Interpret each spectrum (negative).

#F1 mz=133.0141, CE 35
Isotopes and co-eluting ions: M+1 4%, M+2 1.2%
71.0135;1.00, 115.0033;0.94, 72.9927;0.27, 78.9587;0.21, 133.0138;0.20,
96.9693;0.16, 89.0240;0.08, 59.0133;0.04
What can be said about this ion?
The ion is C4H5O5-. Estimated probability 1.00. RT 6.3 min.

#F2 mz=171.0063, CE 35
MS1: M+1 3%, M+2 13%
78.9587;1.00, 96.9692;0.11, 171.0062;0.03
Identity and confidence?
The ion is C3H8O6P-. Estimated probability 0.99. RT 6.3 min.

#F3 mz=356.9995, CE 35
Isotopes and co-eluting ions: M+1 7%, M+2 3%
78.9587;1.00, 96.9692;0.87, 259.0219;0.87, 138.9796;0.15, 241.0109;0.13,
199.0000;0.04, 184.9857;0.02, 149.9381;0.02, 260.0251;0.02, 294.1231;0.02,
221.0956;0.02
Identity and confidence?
The ion is C6H15O13P2-. Estimated probability 0.99. RT 6.4 min.

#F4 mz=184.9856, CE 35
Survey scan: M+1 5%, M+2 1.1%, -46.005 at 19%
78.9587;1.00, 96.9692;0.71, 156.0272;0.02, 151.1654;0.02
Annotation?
The ion is C3H6O7P-. Estimated probability 1.00. RT 6.4 min.

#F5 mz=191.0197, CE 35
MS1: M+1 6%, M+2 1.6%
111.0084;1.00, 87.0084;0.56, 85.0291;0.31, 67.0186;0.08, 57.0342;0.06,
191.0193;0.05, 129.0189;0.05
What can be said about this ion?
Neutral formula C6H8O7 ([M-H]-); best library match Citric acid, SMILES O=C(O)CC(O)(CC(=O)O)C(=O)O. Belongs to Organic acids and derivatives > Carboxylic acids and derivatives. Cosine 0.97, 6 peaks. RT 6.4 min.

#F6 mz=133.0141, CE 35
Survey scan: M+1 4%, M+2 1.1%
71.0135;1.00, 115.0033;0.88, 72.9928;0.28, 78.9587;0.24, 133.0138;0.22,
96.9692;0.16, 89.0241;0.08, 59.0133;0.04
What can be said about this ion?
The ion is C4H5O5-. Estimated probability 1.00. RT 6.4 min.

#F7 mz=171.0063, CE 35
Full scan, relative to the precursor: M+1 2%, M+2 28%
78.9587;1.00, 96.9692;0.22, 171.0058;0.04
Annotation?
The ion is C3H8O6P-. Estimated probability 0.99. RT 6.4 min.

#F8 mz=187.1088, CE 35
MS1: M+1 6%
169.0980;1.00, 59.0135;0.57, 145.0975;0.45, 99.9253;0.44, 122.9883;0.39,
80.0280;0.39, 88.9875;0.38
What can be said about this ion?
The ion is C8H15N2O3-. Estimated probability 0.96. RT 6.4 min.
Possible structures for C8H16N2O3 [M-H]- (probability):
  8% CC(C)NC(=O)CCC(N)C(=O)O
  4% 2,8-diamino-8-oxooctanoic acid, NC(=O)CCCCCC(N)C(=O)O
  88% not listed

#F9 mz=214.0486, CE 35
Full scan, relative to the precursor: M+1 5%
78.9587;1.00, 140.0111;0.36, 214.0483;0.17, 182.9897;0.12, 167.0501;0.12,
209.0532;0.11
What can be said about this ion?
The ion is C5H13NO6P-. Estimated probability 0.99. RT 6.5 min.

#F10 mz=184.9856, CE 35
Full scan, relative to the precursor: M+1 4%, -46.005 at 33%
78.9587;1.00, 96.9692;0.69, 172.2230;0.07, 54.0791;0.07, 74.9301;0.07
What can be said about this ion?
The ion is C3H6O7P-. Estimated probability 1.00. RT 6.5 min.

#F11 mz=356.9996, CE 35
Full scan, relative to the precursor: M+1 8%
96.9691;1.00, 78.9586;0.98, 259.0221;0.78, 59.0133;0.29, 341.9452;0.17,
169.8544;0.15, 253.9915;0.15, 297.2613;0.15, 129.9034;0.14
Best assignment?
The ion is C6H15O13P2-. Estimated probability 0.99. RT 6.5 min.

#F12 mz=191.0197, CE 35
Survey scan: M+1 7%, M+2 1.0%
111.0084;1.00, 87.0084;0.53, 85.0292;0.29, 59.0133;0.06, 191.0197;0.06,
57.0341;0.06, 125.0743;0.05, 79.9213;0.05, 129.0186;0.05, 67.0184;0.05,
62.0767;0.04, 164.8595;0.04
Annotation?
Level 2: Citric acid | C6H8O7 | [M-H]- | O=C(O)CC(O)(CC(=O)O)C(=O)O. Class: Carboxylic acids and derivatives. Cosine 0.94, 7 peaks. RT 6.5 min.

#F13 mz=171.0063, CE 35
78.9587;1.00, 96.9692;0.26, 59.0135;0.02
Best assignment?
The ion is C3H8O6P-. Estimated probability 1.00. RT 6.5 min.

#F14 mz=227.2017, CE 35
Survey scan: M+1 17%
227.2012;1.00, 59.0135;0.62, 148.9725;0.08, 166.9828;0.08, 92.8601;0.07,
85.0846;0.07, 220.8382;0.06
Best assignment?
Ion C14H27O2-, likely [M-H]- of C14H28O2; structure open. Estimated probability 0.92. RT 6.5 min.
Possible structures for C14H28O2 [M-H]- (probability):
  11% Dodecyl acetate, CCCCCCCCCCCCOC(C)=O
  10% Myristic acid, CCCCCCCCCCCCCC(=O)O
  79% not listed

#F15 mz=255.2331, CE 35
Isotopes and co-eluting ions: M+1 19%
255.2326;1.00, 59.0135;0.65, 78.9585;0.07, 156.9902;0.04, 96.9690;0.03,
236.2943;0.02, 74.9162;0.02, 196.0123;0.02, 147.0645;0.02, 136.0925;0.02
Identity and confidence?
Ion C16H31O2-, likely [M-H]- of C16H32O2; structure open. Estimated probability 0.95. RT 6.5 min.
Possible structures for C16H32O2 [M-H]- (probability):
  45% Palmitic acid, CCCCCCCCCCCCCCCC(=O)O
  5% Tetradecyl acetate, CCCCCCCCCCCCCCOC(C)=O
  4% 3,13-dimethyltetradecanoic acid, CC(C)CCCCCCCCCC(C)CC(=O)O
  46% not listed

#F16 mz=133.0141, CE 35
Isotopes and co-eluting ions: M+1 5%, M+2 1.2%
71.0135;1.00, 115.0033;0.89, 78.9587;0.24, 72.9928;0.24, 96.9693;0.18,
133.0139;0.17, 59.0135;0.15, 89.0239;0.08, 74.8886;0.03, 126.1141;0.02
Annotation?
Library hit: Malic acid; C4H6O5; [M-H]-; C(=O)(O)C(O)CC(=O)O. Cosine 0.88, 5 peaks. RT 6.6 min.

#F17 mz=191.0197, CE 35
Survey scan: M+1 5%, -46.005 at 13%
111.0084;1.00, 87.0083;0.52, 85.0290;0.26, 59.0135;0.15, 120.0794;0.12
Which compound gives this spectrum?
The ion is C6H7O7-. Estimated probability 1.00. RT 6.6 min.

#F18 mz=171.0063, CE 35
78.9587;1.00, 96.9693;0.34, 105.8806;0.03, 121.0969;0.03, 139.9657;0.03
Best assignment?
The ion is C3H8O6P-. Estimated probability 1.00. RT 6.6 min.

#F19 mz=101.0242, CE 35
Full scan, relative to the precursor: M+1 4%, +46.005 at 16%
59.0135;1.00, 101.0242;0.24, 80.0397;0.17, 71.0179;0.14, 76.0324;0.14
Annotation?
The ion is C4H5O3-. Estimated probability 0.91. RT 6.6 min.

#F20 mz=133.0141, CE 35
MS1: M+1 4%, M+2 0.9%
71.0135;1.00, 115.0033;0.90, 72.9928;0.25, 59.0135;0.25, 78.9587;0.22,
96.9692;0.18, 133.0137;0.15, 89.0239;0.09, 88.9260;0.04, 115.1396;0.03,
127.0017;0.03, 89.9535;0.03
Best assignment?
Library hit: Malic acid; C4H6O5; [M-H]-; O=C(O)CC(O)C(=O)O. (Organic acids and derivatives > Hydroxy acids and derivatives). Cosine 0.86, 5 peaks. RT 6.6 min.

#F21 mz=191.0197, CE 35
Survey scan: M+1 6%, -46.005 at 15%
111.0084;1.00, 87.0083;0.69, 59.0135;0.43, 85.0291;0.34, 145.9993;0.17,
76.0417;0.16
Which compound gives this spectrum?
The ion is C6H7O7-. Estimated probability 1.00. RT 6.7 min.

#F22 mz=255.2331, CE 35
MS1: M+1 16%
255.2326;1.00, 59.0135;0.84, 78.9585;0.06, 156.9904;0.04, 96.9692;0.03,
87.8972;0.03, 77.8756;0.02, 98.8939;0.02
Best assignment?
Ion C16H31O2-, likely [M-H]- of C16H32O2; structure open. Estimated probability 0.96. RT 6.7 min.
Possible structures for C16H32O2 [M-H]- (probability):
  45% Palmitic acid, CCCCCCCCCCCCCCCC(=O)O
  5% Tetradecyl acetate, CCCCCCCCCCCCCCOC(C)=O
  4% 3,13-dimethyltetradecanoic acid, CC(C)CCCCCCCCCC(C)CC(=O)O
  46% not listed

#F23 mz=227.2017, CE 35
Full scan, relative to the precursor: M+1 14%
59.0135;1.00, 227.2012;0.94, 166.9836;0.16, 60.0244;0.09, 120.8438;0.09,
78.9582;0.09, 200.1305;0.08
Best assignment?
Ion C14H27O2-, likely [M-H]- of C14H28O2; structure open. Estimated probability 0.93. RT 6.7 min.
Possible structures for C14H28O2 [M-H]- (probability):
  46% Myristic acid, CCCCCCCCCCCCCC(=O)O
  54% not listed

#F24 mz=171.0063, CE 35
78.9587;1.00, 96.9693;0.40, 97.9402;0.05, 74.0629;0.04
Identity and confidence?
The ion is C3H8O6P-. Estimated probability 1.00. RT 6.7 min.

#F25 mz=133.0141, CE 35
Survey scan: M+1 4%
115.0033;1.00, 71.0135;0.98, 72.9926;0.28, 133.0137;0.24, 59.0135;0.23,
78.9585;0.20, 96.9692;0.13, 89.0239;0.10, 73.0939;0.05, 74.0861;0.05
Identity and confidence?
C4H6O5, seen as [M-H]-. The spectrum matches Malic acid, OC(=O)CC(O)C(=O)O (MSI level 2). Belongs to Hydroxy acids and derivatives. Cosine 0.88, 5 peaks. RT 6.7 min.

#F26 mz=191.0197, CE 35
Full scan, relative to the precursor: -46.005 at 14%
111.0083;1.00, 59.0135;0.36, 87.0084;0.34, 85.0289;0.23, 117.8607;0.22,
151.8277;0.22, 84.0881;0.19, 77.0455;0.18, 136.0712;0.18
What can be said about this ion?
The ion is C6H7O7-. Likely class: Carboxylic acids and derivatives. Estimated probability 1.00. RT 6.7 min.

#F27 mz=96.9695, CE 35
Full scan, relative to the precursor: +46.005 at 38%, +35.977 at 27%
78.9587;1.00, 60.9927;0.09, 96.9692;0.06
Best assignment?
The ion is H2O4P-. Possibly formed in the source. Estimated probability 0.97. RT 6.8 min.

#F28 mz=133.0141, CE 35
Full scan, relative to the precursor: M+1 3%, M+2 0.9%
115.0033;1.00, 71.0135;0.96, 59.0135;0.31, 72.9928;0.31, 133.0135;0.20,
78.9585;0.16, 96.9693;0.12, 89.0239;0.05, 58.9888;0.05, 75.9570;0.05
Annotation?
Neutral formula C4H6O5 ([M-H]-); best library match Malic acid, SMILES C(C(=O)O)C(O)C(=O)O. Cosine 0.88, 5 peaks. RT 6.8 min.

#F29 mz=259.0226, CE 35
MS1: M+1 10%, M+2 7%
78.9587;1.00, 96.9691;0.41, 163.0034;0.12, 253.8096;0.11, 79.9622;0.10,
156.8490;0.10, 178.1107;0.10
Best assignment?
Ion C6H12O9P-, likely [M-H]- of C6H13O9P; structure open. Estimated probability 0.99. RT 6.8 min.
Possible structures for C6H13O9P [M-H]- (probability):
  11% fructose 1-phosphate, O=C(COP(=O)(O)O)C(O)C(O)C(O)CO
  9% Glucose 6-phosphate, O=P(O)(O)OCC1OC(O)C(O)C(O)C1O
  80% not listed

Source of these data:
Sample origin: Vibrio cholerae
Instrument: Thermo Fusion Orbitrap
Method: hilic neg
Material: bacterial cells
Genotype: wild type
Strain: N16961 background
This injection: sample source: Bacterial origin
Project: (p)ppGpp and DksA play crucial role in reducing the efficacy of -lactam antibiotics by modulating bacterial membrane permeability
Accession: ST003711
